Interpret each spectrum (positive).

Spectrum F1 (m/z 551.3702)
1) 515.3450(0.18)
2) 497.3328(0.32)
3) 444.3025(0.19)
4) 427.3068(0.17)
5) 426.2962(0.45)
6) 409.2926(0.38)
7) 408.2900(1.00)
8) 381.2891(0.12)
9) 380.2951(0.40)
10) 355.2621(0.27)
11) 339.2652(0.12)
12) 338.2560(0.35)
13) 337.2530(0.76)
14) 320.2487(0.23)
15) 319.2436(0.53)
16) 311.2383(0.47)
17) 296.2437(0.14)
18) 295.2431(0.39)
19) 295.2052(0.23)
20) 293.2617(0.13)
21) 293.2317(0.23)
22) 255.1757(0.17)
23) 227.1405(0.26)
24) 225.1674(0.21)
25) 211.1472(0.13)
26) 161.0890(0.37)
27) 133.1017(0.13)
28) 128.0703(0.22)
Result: Likely formula C30H50N2O7 ([M+H]+, ion C30H51N2O7+). Class: Steroids and steroid derivatives. Confidence 0.95. Retention 261 s.
Structure candidates for C30H50N2O7 [M+H]+, most likely first: CC(NC(=O)C(C)NC(=O)CCC(C)C1CCC2C3C(O)CC4CC(O)CCC4(C)C3CC(O)C12C)C(=O)O (in silico) (21%); CC(CCC(=O)NCCC(=O)NCCC(=O)O)C1CCC2C3C(O)CC4CC(O)CCC4(C)C3CC(O)C12C (5%); not listed (74%)
Annotated peaks: 515.3450 C30H47N2O5+ loss of 2 H2O; 497.3328 C27H47NO7+•; 427.3068 C24H43O6+ loss of C6H8N2O; 426.2962 C24H42O6+•; 408.2900 C27H38NO2+ loss of C3H13NO5; 381.2891 C22H39NO4+•; 355.2621 C24H35O2+ loss of C6H16N2O5; 339.2652 C19H35N2O3+; 311.2383 C22H31O+; 295.2431 C22H31+; 295.2052 C21H27O+; 293.2317 C15H33O5+; 255.1757 C18H23O+; 211.1472 C16H19+; 133.1017 C10H13+; 128.0703 C6H10NO2+

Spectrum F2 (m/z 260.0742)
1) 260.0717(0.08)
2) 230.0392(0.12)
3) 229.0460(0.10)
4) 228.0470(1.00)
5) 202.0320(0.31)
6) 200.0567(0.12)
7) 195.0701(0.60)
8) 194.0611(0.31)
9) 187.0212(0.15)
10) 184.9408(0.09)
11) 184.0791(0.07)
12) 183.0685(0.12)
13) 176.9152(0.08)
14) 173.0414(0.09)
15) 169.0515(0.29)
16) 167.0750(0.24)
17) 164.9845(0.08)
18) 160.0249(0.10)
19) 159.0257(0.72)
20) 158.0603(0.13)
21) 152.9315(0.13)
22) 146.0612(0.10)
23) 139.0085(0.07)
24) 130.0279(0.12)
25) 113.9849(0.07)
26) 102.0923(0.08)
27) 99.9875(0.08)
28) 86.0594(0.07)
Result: Best ion formula, uncertain: C14H14NO2S+. Confidence 0.89. Retention 337 s.
Annotated peaks: 260.0717 C14H14NO2S+ precursor; 230.0392 C13H10O2S+•; 228.0470 C13H10NOS+ loss of CH4O; 202.0320 C11H8NOS+ loss of C3H6O; 194.0611 C13H8NO+ loss of CH6OS; 187.0212 C11H7OS+ loss of C3H7NO; 183.0685 C12H9NO+•; 173.0414 C11H9S+ loss of C3H5NO2; 169.0515 C11H7NO+•; 159.0257 C10H7S+ loss of C4H7NO2; 158.0603 C10H8NO+ loss of C4H6OS; 86.0594 C4H8NO+ loss of C10H6OS

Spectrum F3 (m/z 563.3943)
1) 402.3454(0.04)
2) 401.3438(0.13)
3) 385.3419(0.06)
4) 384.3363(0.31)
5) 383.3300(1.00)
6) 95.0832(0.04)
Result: Likely formula C33H54O7 ([M+H]+, ion C33H55O7+). Class: Steroids and steroid derivatives. Confidence 0.90. Retention 408 s.
Annotated peaks: 383.3300 C27H43O+ loss of C6H12O6

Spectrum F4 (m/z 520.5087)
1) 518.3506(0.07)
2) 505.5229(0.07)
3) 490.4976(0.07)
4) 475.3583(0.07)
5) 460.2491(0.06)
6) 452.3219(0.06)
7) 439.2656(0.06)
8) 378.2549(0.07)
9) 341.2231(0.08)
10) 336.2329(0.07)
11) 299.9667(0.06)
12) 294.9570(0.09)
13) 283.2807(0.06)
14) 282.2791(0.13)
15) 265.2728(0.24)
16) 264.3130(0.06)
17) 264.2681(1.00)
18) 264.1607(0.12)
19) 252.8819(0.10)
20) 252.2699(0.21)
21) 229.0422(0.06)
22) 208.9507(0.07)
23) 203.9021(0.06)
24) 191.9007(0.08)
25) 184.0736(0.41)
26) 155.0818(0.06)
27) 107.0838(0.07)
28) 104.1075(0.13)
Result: Formula only (level 4): ion C34H66NO2+; adduct uncertain. Retention 411 s.
Annotated peaks: 490.4976 C33H64NO+ loss of CH2O; 282.2791 C18H36NO+; 264.2681 C18H34N+; 252.2699 C17H34N+; 104.1075 C5H14NO+

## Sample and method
Species: Bifidobacterium breve
Mass spectrometer: maXis
Study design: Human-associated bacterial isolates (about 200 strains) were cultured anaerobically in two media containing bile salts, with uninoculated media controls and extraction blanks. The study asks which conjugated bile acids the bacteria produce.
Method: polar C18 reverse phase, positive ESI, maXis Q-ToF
Time: 72 h anaerobic incubation
Extract: methanol
Material: bacterial culture
Strain: Bifidobacterium breve HPH0326
Medium: fecal culture medium with bile salts
Dataset: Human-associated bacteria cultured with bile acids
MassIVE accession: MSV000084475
